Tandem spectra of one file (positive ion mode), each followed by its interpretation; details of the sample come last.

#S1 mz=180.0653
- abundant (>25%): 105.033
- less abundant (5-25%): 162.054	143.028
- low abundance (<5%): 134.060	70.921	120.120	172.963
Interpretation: C9H9NO3, seen as [M+H]+; assigned to Hippuric acid, O=C(O)CNC(=O)c1ccccc1. Class: Benzene and substituted derivatives. Estimated probability 0.90. Elutes at 476 s.
Chance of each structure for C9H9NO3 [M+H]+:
  Hippuric acid, O=C(O)CNC(=O)c1ccccc1 90%
  none of these 10%
Fragment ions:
  105.033 = C7H5O+ benzoyl
  134.060 = C8H8NO+ (loss of CH2O2)
  162.054 = C9H8NO2+ (loss of H2O)

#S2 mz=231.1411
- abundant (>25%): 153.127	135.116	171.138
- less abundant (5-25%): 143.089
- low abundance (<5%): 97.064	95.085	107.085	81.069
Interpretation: Composition C12H23O2S+; not identified further. Estimated probability 0.99. Elutes at 458 s.
Fragment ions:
  135.116 = C10H15+ (loss of C2H8O2S)
  143.089 = C8H15S+ (loss of C4H8O2)
  153.127 = C10H17O+ (loss of C2H6OS)
  171.138 = C10H19O2+ (loss of C2H4S)

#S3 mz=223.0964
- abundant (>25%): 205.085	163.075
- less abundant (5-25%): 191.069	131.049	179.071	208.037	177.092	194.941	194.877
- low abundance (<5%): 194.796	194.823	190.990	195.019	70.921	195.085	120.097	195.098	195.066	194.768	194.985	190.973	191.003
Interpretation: Composition C12H15O4+; not identified further. Estimated probability 1.00. Elutes at 305 s.
Fragment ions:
  131.049 = C9H7O+ (loss of C3H8O3)
  163.075 = C10H11O2+ (loss of C2H4O2)
  191.069 = C11H11O3+ (loss of CH4O)
  205.085 = C12H13O3+ (loss of H2O)

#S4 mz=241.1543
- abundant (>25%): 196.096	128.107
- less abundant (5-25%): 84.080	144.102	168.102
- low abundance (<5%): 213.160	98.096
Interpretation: Composition C12H21N2O3+; not identified further. Estimated probability 0.95. Elutes at 84 s.
Fragment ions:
  84.080 = C5H10N+
  128.107 = C7H14NO+
  144.102 = C7H14NO2+ (loss of C5H7NO)
  168.102 = C9H14NO2+ (loss of C3H7NO)
  196.096 = C10H14NO3+ (loss of C2H7N)
  213.160 = C11H21N2O2+ (loss of CO)

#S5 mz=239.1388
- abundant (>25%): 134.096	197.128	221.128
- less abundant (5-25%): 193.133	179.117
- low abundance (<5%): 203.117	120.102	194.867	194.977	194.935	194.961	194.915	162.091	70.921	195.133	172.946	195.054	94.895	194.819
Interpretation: Ion C12H19N2O3+, likely [M+H]+ of C12H18N2O3; structure open. Class: Carboxylic acids and derivatives. Estimated probability 0.92. Elutes at 370 s.
Chance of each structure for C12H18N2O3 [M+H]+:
  CC(=O)NC(CCCCn1cccc1)C(=O)O (in silico) 18%
  none of these 82%
Fragment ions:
  134.096 = C9H12N+
  179.117 = C10H15N2O+ (loss of C2H4O2)
  193.133 = C11H17N2O+ (loss of CH2O2)
  197.128 = C10H17N2O2+ (loss of C2H2O)
  203.117 = C12H15N2O+ (loss of 2 H2O)
  221.128 = C12H17N2O2+ (loss of H2O)

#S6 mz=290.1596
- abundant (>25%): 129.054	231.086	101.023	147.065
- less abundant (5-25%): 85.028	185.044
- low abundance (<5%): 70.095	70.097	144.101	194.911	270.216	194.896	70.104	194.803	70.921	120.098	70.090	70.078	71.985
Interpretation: Composition C13H24NO6+; not identified further. Class: Fatty Acyls. Estimated probability 1.00. Elutes at 232 s.
Fragment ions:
  85.028 = C4H5O2+
  101.023 = C4H5O3+
  129.054 = C6H9O3+
  144.101 = C7H14NO2+
  147.065 = C6H11O4+
  231.086 = C10H15O6+ (loss of C3H9N)

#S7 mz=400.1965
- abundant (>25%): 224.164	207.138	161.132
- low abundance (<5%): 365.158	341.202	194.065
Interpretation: Composition C19H30NO8+; not identified further. Class: Organooxygen compounds. Estimated probability 0.92. Elutes at 535 s.
Fragment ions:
  161.132 = C12H17+
  207.138 = C13H19O2+
  224.164 = C13H22NO2+
  365.158 = C19H25O7+ (loss of H2O + NH3)

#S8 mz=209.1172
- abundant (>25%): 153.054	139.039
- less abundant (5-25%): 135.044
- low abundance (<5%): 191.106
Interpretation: Composition C12H17O3+; not identified further. Estimated probability 1.00. Elutes at 519 s.
Fragment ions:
  135.044 = C8H7O2+ (loss of C4H10O)
  139.039 = C7H7O3+ (loss of C5H10)
  153.054 = C8H9O3+ (loss of C4H8)

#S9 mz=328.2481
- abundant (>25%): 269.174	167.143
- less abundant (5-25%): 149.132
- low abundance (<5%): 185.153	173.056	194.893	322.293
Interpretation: Composition C18H34NO4+; not identified further. Class: Fatty Acyls. Estimated probability 1.00. Elutes at 517 s.
Fragment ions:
  149.132 = C11H17+
  167.143 = C11H19O+
  269.174 = C15H25O4+ (loss of C3H9N)

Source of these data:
Source: Homo sapiens
MS platform: LTQ Orbitrap
Material: urine
Treatment: bilberry (Vaccinium myrtillus) supplement
Method: positive ionization, DDA, LTQ Orbitrap
Time: 24 h
Title: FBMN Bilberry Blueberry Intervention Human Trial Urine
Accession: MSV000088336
